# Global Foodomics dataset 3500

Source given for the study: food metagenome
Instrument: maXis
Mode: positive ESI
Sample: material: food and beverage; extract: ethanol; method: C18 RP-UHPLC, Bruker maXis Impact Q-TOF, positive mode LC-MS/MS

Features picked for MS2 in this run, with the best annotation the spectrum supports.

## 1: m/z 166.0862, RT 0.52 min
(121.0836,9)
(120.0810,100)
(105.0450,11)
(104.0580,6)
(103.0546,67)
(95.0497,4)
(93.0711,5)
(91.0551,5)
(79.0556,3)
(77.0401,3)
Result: Phenylalanine, C9H11NO2, [M+H]+, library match (level 2). SMILES NC(Cc1ccccc1)C(=O)O Regioisomers cannot be ruled out by MS2. (Organic acids and derivatives > Carboxylic acids and derivatives).
Peak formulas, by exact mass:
- 91.0551 C7H7+ benzyl/tropylium
- 95.0497 C6H7O+
- 103.0546 C8H7+
- 120.0810 C8H10N+ phenylalanine immonium

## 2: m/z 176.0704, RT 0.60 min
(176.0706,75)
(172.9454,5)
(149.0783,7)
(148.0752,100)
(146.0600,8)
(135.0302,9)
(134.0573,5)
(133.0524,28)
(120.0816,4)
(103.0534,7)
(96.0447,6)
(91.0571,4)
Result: Likely formula C10H9NO2 ([M+H]+, ion C10H10NO2+).
Possible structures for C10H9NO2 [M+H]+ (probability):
- 5-Hydroxyindoleacetaldehyde, O=CCc1c[nH]c2ccc(O)cc12, p=9%
- 5-methoxyindole-3-carbaldehyde, COc1ccc2[nH]cc(C=O)c2c1, p=3%
- something else, p=88%
Peak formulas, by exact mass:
- 96.0447 C5H6NO+
- 103.0534 C8H7+
- 120.0816 C8H10N+
- 133.0524 C8H7NO+•
- 146.0600 C9H8NO+
- 148.0752 C9H10NO+
- 176.0706 C10H10NO2+ (precursor)

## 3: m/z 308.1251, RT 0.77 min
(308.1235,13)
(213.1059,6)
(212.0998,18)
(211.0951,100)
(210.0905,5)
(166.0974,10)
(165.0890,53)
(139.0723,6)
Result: Unknown.

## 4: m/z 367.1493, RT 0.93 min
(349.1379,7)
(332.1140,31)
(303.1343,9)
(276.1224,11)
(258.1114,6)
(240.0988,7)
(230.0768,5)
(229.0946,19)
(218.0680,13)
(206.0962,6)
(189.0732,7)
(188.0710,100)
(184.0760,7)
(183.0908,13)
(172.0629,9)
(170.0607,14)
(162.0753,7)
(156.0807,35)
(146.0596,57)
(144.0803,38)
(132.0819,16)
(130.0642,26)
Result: C17H22N2O7, [M+H]+: 1-beta-D-Glucopyranosyl-L-tryptophan or an isomer (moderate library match). C1(O)C(O)C(CO)OC(n2cc(CC(N)C(=O)O)c3ccccc32)C1O.
Peak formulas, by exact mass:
- 132.0819 C9H10N+
- 144.0803 C10H10N+
- 146.0596 C9H8NO+
- 156.0807 C11H10N+
- 170.0607 C11H8NO+
- 184.0760 C12H10NO+
- 188.0710 C11H10NO2+
- 218.0680 C11H10N2O3+•
- 229.0946 C10H15NO5+•
- 276.1224 C15H18NO4+
- 303.1343 C16H19N2O4+
- 332.1140 C17H18NO6+

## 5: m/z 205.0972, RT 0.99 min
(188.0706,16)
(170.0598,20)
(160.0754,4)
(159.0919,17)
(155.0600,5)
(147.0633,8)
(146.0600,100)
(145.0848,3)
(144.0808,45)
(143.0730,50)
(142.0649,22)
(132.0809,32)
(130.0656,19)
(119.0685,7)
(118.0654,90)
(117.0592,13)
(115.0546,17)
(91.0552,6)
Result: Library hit: Tryptophan; C11H12N2O2; [M+H]+; NC(Cc1c[nH]c2ccccc12)C(=O)O. Class: Indoles and derivatives.
Peak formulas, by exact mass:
- 91.0552 C7H7+
- 115.0546 C9H7+
- 118.0654 C8H8N+ from *c1c[nH]c2ccccc12
- 130.0656 C9H8N+ indolylmethyl (quinolinium)
- 132.0809 C9H10N+ from *Cc1c[nH]c2ccccc12
- 142.0649 C10H8N+
- 143.0730 C10H9N+•
- 144.0808 C10H10N+
- 146.0600 C9H8NO+
- 159.0919 C10H11N2+ tryptophan immonium
- 170.0598 C11H8NO+
- 188.0706 C11H10NO2+

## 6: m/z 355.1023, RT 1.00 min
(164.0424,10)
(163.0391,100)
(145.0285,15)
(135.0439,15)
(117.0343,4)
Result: Level 2: Chlorogenic Acid | C16H18O9 | [M+H]+ | O=C(C=Cc1ccc(O)c(O)c1)OC1CC(O)(C(=O)O)CC(O)C1O Ambiguous: Cryptochlorogenic acid (O=C(C=Cc1ccc(O)c(O)c1)OC1C(O)CC(O)(C(=O)O)CC1O) fits too.
Peak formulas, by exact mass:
- 117.0343 C8H5O+
- 135.0439 C8H7O2+
- 145.0285 C9H5O2+
- 163.0391 C9H7O3+

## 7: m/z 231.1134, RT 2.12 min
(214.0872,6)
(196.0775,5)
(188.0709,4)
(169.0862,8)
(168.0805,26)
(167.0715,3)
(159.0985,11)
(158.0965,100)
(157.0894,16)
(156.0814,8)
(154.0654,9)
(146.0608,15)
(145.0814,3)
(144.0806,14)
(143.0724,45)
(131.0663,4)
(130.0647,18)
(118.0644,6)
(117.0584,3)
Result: [M+H]+ of Tetrahydroharman-3-carboxylic acid (C13H14N2O2); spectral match. CC1NC(C(=O)O)Cc2c1[nH]c1ccccc21. Class: Alkaloids and derivatives / Harmala alkaloids.
Peak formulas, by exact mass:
- 118.0644 C8H8N+
- 130.0647 C9H8N+ indolylmethyl (quinolinium)
- 143.0724 C10H9N+•
- 144.0806 C10H10N+
- 146.0608 C9H8NO+
- 154.0654 C11H8N+
- 156.0814 C11H10N+
- 157.0894 C11H11N+•
- 158.0965 C11H12N+
- 168.0805 C12H10N+
- 188.0709 C11H10NO2+
- 214.0872 C13H12NO2+

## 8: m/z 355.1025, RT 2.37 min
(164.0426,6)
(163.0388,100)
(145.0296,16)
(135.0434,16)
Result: [M+H]+ of Chlorogenic Acid (C16H18O9); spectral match. O=C(C=Cc1ccc(O)c(O)c1)OC1CC(O)(C(=O)O)CC(O)C1O Could also be Cryptochlorogenic acid (O=C(C=Cc1ccc(O)c(O)c1)OC1C(O)CC(O)(C(=O)O)CC1O). Compound class: Organooxygen compounds.
Peak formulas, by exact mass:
- 135.0434 C8H7O2+
- 163.0388 C9H7O3+

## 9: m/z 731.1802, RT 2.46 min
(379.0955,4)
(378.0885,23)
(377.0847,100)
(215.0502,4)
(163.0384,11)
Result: Composition C32H36NaO18+; not identified further. Class: Organooxygen compounds.
Peak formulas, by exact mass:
- 163.0384 C9H7O3+
- 377.0847 C16H18NaO9+

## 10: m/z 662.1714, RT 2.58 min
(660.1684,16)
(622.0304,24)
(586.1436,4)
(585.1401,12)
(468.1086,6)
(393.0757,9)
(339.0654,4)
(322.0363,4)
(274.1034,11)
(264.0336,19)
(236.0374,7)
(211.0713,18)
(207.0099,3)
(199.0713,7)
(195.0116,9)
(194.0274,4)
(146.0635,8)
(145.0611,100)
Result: Not annotated.

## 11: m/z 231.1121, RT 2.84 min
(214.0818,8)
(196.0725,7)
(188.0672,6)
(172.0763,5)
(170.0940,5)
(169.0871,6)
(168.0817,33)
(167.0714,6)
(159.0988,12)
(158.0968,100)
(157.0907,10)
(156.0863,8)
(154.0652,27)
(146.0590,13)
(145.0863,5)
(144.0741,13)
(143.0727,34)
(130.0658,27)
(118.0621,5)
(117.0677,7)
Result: Level 2: Tetrahydroharman-3-carboxylic acid | C13H14N2O2 | [M+H]+ | CC1NC(C(=O)O)Cc2c1[nH]c1ccccc21. (Harmala alkaloids).
Peak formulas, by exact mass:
- 130.0658 C9H8N+ indolylmethyl (quinolinium)
- 143.0727 C10H9N+•
- 154.0652 C11H8N+
- 158.0968 C11H12N+
- 168.0817 C12H10N+

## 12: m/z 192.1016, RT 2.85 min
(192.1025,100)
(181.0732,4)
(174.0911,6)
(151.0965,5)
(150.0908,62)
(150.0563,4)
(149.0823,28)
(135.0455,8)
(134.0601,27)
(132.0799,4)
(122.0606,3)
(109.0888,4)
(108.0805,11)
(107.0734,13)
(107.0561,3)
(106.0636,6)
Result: Composition C11H14NO2+; not identified further.
Peak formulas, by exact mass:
- 107.0734 C7H9N+•
- 108.0805 C7H10N+
- 122.0606 C7H8NO+
- 132.0799 C9H10N+
- 134.0601 C8H8NO+
- 150.0908 C9H12NO+
- 174.0911 C11H12NO+
- 192.1025 C11H14NO2+ (precursor)

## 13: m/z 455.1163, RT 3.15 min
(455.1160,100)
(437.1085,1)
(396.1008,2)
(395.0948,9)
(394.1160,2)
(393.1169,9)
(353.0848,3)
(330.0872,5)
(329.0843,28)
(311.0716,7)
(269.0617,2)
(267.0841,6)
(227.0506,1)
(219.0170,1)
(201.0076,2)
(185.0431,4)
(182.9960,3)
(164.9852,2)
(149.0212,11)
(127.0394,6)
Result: C18H24O12, seen as [M+Na]+. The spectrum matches Licoagroside B, Cc1occc(=O)c1OC1OC(COC(=O)CC(C)(O)CC(=O)O)C(O)C(O)C1O (MSI level 2). No standard was run, so an isomer is possible. (Lipids and lipid-like molecules / Saccharolipids).
Peak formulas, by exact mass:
- 127.0394 C6H7O3+
- 149.0212 C6H6NaO3+
- 185.0431 C6H10NaO5+
- 267.0841 C11H16NaO6+
- 329.0843 C12H18NaO9+
- 353.0848 C14H18NaO9+
- 393.1169 C17H22NaO9+
- 395.0948 C16H20NaO10+
- 455.1160 C18H24NaO12+ (precursor)

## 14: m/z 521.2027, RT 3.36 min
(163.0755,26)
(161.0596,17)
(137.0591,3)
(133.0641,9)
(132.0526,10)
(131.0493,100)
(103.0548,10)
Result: Composition C26H33O11+; not identified further.
Peak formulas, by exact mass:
- 103.0548 C8H7+
- 131.0493 C9H7O+
- 133.0641 C9H9O+
- 161.0596 C10H9O2+
- 163.0755 C10H11O2+

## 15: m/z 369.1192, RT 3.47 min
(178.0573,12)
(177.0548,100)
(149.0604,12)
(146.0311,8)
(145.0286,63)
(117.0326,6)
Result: [M+H]+ of 4-Feruloylquinic acid (C17H20O9); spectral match. O(C(=O)C=Cc1ccc(O)c(OC)c1)C1C(O)CC(O)(C(=O)O)CC1O Alternative with the same formula: 3-O-Feruloylquinic acid (COc1cc(C=CC(=O)OC2CC(O)(C(=O)O)CC(O)C2O)ccc1O). Belongs to Organooxygen compounds.
Peak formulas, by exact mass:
- 117.0326 C8H5O+
- 145.0286 C9H5O2+
- 149.0604 C9H9O2+
- 177.0548 C10H9O3+

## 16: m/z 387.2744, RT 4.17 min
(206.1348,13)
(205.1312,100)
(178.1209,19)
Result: Composition C20H36N4NaO2+; not identified further.
Peak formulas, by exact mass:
- 178.1209 C9H17NNaO+
- 205.1312 C10H18N2NaO+

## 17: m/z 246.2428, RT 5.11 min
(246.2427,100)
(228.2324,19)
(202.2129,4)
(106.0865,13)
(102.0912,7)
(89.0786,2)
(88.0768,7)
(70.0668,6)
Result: Composition C14H32NO2+; not identified further.
Possible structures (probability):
- 2-[decyl(2-hydroxyethyl)amino]ethanol, CCCCCCCCCCN(CCO)CCO as [M+H]+, p=43%
- Myristic acid, CCCCCCCCCCCCCC(=O)O as [M+NH4]+, p=12%
- something else, p=45%
Peak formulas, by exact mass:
- 102.0912 C5H12NO+
- 106.0865 C4H12NO2+
- 228.2324 C14H30NO+
- 246.2427 C14H32NO2+ (precursor)

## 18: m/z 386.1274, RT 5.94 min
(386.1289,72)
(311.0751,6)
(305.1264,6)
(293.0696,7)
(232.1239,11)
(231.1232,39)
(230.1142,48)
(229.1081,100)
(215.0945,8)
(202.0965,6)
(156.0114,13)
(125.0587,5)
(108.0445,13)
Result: Likely formula C18H19N5O3S ([M+H]+, ion C18H20N5O3S+). Class: Benzene and substituted derivatives.
Possible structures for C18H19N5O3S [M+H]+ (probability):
- Nc1ccc(S(=O)(=O)Nc2nc3ccccc3nc2N2CCOCC2)cc1, p=11%
- something else, p=89%
Peak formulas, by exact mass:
- 108.0445 C6H6NO+
- 156.0114 C6H6NO2S+
- 229.1081 C12H13N4O+
- 293.0696 C12H13N4O3S+
- 386.1289 C18H20N5O3S+ (precursor)

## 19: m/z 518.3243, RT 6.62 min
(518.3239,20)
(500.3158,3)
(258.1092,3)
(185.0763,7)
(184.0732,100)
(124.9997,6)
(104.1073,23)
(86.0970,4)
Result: [M+H]+ of LPC 18:3, C26H48NO7P (rule-based lipid annotation). The chain is known only by its carbons and double bonds.
Peak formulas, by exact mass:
- 86.0970 C5H12N+
- 104.1073 C5H14NO+
- 124.9997 C2H6O4P+
- 184.0732 C5H15NO4P+
- 518.3239 C26H49NO7P+ (precursor)

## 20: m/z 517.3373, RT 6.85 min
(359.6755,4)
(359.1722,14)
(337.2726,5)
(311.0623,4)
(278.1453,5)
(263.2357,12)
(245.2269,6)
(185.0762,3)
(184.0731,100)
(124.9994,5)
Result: No confident match or formula.
